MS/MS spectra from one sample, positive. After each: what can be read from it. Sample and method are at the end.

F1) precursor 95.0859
STRONG:
67.0549 [C5H7+],95.0860 [precursor]
MEDIUM:
55.0550 [C4H7+],93.0703
WEAK:
53.0394 [C4H5+],65.0392 [C5H5+],91.0546
Result: The ion is C7H11+. Confidence 1.00. Observed at 4.6 min.
Structure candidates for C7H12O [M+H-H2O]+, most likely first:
- 2E,4Z-Heptadien-1-ol, CCC=CC=CCO 13%
- not listed 87%

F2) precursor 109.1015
STRONG:
67.0549 [C5H7+],81.0704 [C6H9+],109.1015 [precursor]
MEDIUM:
79.0548 [C6H7+],91.0546,94.0417
WEAK:
53.0393 [C4H5+],55.0550 [C4H7+],65.0392,67.9356,69.0706,81.0340,107.0498,107.0857
Result: The ion is C8H13+. Confidence 1.00. Observed at 4.6 min.

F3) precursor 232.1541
STRONG:
85.0290 [C4H5O2+]
MEDIUM:
60.0816 [C3H10N+],173.0809 [C8H13O4+],232.1543 [precursor]
WEAK:
144.1022 [C7H14NO2+]
Result: C11H22NO4, seen as [M]+: CAR 4:0. (acylcarnitine). Observed at 4.6 min.

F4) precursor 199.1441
STRONG:
199.1445 [precursor]
MEDIUM:
99.0922 [C5H11N2+],167.1178 [C9H15N2O+]
WEAK:
57.0707 [C4H9+],71.9093,72.0817 [C4H10N+],92.0367 [C5H4N2+•],101.0599 [C5H9O2+]
Result: The ion is C10H19N2O2+. Confidence 1.00. Observed at 4.7 min.

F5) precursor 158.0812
STRONG:
70.0658 [C4H8N+],98.0604 [C5H8NO+],130.0652,158.0810 [precursor]
MEDIUM:
80.0500 [C5H6N+],130.0858 [C6H12NO2+]
WEAK:
56.0502,84.0448,126.0556,128.9508
Result: Ion C7H12NO3+, likely [M+H]+ of C7H11NO3; structure open. Confidence 0.90. Observed at 4.7 min.

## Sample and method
Sample origin: Caenorhabditis elegans
Instrument: Q Exactive HF
Study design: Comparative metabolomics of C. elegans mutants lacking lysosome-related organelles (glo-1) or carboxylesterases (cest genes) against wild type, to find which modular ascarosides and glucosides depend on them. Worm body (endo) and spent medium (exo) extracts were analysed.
Material: worm body (endo-metabolome)
Method: MS2 acquisition: top5
Genotype: wild type (N2)
Data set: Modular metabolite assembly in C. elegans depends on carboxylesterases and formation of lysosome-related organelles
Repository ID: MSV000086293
